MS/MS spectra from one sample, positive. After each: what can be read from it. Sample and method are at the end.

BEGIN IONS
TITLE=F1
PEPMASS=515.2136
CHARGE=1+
70.065 8 C4H8N+
72.081 3
84.081 8 C5H10N+
86.097 5 C5H12N+
104.107 100 C5H14NO+
105.110 3
110.071 13
125.000 3
129.102 6
156.077 4
175.119 2
184.074 5 C5H15NO4P+
187.108 3
195.089 2
244.166 2
258.110 64 C8H21NO6P+
259.113 3
272.172 2
END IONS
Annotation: The ion is C16H41N2O12P2+. Class: Glycerophospholipids. Confidence 0.96. Observed at 0.3 min.

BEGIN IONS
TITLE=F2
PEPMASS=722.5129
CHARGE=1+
67.055 12 C5H7+
79.055 12 C6H7+
81.070 13 C6H9+
86.097 13 C5H12N+
91.055 10 C7H7+
93.070 23 C7H9+
95.086 13 C7H11+
105.070 9 C8H9+
107.086 6 C8H11+
117.071 6 C9H9+
119.086 8 C9H11+
129.055 6 C6H9O3+
131.086 7 C10H11+
178.784 7
184.074 100 C5H15NO4P+
185.078 14
310.060 6
359.260 30 C23H35O3+
364.262 13 C18H39NO4P+
431.167 7
END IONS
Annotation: The ion is C41H73NO7P+. Class: Glycerophospholipids. Confidence 1.00. Observed at 8.9 min.

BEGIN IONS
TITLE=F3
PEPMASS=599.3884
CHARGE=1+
60.056 5
70.066 100 C4H8N+
72.081 34 C4H10N+
74.060 5 C3H8NO+
84.045 10 C4H6NO+
84.081 13 C5H10N+
86.097 51 C5H12N+
87.056 6 C3H7N2O+
101.071 11 C4H9N2O+
102.055 6 C4H8NO2+
110.071 14 C5H8N3+
112.087 23 C5H10N3+
115.087 5 C5H11N2O+
116.071 4 C5H10NO2+
120.081 7 C8H10N+
127.087 4
129.102 15
133.062 6 C4H9N2O3+
136.076 5 C8H10NO+
140.083 6 C6H10N3O+
147.077 4 C5H11N2O3+
155.082 6 C7H11N2O2+
157.109 11 C6H13N4O+
171.113 5 C8H15N2O2+
183.149 11 C10H19N2O+
187.108 4 C8H15N2O3+
197.129 4 C10H17N2O2+
199.108 7 C9H15N2O3+
211.143 6
215.140 6 C10H19N2O3+
225.172 39 C11H21N4O+
229.155 22 C11H21N2O3+
241.130 5 C10H17N4O3+
253.166 7 C12H21N4O2+
354.215 5
599.390 55 C27H51N8O7+ precursor
END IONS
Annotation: Ion C27H51N8O7+, likely [M+H]+ of C27H50N8O7; structure open. Confidence 0.92. Observed at 2.5 min.

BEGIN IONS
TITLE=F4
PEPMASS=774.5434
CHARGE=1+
55.055 9 C4H7+
57.034 7 C3H5O+
67.055 42 C5H7+
69.034 3
69.070 9 C5H9+
79.055 44 C6H7+
81.070 36 C6H9+
83.086 3
91.054 38 C7H7+
93.070 40 C7H9+
95.049 6 C6H7O+
95.086 27 C7H11+
97.065 6 C6H9O+
97.102 3
105.070 18 C8H9+
107.086 16 C8H11+
109.101 9 C8H13+
117.070 10 C9H9+
119.086 24 C9H11+
121.101 13 C9H13+
129.070 7 C10H9+
131.086 16 C10H11+
133.102 15 C10H13+
135.117 3
143.086 7 C11H11+
145.101 10 C11H13+
157.101 3
159.117 3
161.133 3
171.116 3
173.132 3
184.073 11 C5H15NO4P+
292.300 15 C20H38N+
385.274 100 C25H37O3+
386.275 11
390.277 37 C20H41NO4P+
END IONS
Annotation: The ion is C45H77NO7P+. Class: Glycerophospholipids. Confidence 0.94. Observed at 9.1 min.

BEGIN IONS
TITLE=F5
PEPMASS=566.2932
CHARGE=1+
70.066 60 C4H8N+
72.081 8 C4H10N+
84.081 11 C5H10N+
86.097 19 C5H12N+
88.093 4
110.071 42 C5H8N3+
120.081 16 C8H10N+
124.087 100 C6H10N3+
141.101 4
152.081 4
166.061 4 C7H8N3O2+
183.150 30 C10H19N2O+
220.108 10 C11H14N3O2+
227.114 52 C9H15N4O3+
235.119 18 C11H15N4O2+
236.819 5
237.135 21 C11H17N4O2+
263.113 13 C11H19O7+
281.125 17 C12H17N4O4+
350.219 5
356.157 8 C14H22N5O6+
357.856 5
553.465 5
566.296 40 C25H40N7O8+ precursor
END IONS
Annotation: Ion C25H40N7O8+, likely [M+H]+ of C25H39N7O8; structure open. Class: Polypeptides. Confidence 0.97. Observed at 1.4 min.

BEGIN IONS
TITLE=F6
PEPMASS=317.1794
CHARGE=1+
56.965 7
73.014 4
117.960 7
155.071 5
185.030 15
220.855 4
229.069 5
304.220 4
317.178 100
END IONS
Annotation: No confident match or formula. Observed at 7.5 min.

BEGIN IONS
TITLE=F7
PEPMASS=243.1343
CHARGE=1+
70.066 8 C4H8N+
84.045 12 C4H6NO+
84.081 4 C5H10N+
86.097 100 C5H12N+
87.100 2
102.055 15 C4H8NO2+
129.066 2 C5H9N2O2+
129.102 14
132.102 5
197.129 6 C10H17N2O2+
215.140 11 C10H19N2O3+
END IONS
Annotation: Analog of Leu-Glu (CC(C)CC(N)C(=O)NC(CCC(=O)O)C(=O)O); mass difference -18.0106, -H2O. That gives C11H19N2O4+. The scaffold is a hypothesis. Observed at 2.8 min.

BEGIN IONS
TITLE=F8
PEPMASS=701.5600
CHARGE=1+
51.968 3
69.059 3
70.066 4 C4H8N+
86.096 12 C5H12N+
89.060 5
125.000 4 C2H6O4P+
133.086 13
184.074 100 C5H15NO4P+
191.040 3
599.739 3
653.253 4
END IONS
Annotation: sphingomyelin; SM 34:2;O2; C39H77N2O6P; [M+H]+. Observed at 7.3 min.

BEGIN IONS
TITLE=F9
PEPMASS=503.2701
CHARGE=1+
70.066 23 C4H8N+
72.081 13 C4H10N+
74.060 2
84.045 9 C4H6NO+
84.081 13 C5H10N+
86.097 100 C5H12N+
87.100 5
101.071 3
102.055 9 C4H8NO2+
110.071 4
120.081 4
129.066 3
129.102 12
130.050 5 C5H8NO3+
131.118 3
132.102 10 C6H14NO2+
143.118 4 C7H15N2O+
147.077 3
148.061 5 C5H10NO4+
157.134 3
159.092 3
171.113 3
173.129 2
185.129 4
187.108 3
197.129 15 C10H17N2O2+
201.123 3
215.140 26 C10H19N2O3+
217.118 3
225.124 3
241.081 2
242.150 4
243.134 44 C11H19N2O4+
244.137 3
261.145 12 C11H21N2O5+
372.178 3
END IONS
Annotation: The ion is C22H39N4O9+. Class: Polypeptides. Confidence 0.99. Observed at 2.5 min.

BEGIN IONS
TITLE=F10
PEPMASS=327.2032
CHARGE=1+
55.055 3
70.066 16 C4H8N+
72.081 100 C4H10N+
84.045 2
86.097 60 C5H12N+
110.072 2
115.051 3
120.081 3
129.103 2
169.098 5 C8H13N2O2+
185.165 5 C10H21N2O+
186.124 3
199.181 3
213.161 3
214.119 14 C9H16N3O3+
229.156 3
END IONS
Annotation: The ion is C15H27N4O4+. Confidence 0.99. Observed at 3.0 min.

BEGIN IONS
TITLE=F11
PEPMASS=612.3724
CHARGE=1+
60.045 3
70.066 59 C4H8N+
72.081 16 C4H10N+
84.045 4 C4H6NO+
84.081 8 C5H10N+
86.097 100 C5H12N+
87.055 5 C3H7N2O+
87.100 4
102.055 3
104.053 3
110.071 3
120.081 9 C8H10N+
129.102 11
136.076 10 C8H10NO+
144.077 7 C5H10N3O2+
159.092 3
169.098 3
172.072 32 C6H10N3O3+
173.129 22 C8H17N2O2+
183.150 6 C10H19N2O+
201.124 4
212.104 5
213.087 3
223.108 5 C11H15N2O3+
226.119 8 C10H16N3O3+
229.155 55 C11H21N2O3+
230.158 3
240.135 3
257.161 10 C11H21N4O3+
267.145 5 C12H19N4O3+
268.129 8 C12H18N3O4+
285.156 69
286.159 4
328.224 4
343.198 6 C15H27N4O5+
384.225 11 C17H30N5O5+
END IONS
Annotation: Ion C28H50N7O8+, likely [M+H]+ of C28H49N7O8; structure open. Confidence 0.96. Observed at 3.3 min.

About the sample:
Organism or sample type: Mus musculus
Acquired on: Q Exactive
Sample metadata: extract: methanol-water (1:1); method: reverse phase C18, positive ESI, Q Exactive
Dataset: ABX 3D Mouse Plates 1-16
MassIVE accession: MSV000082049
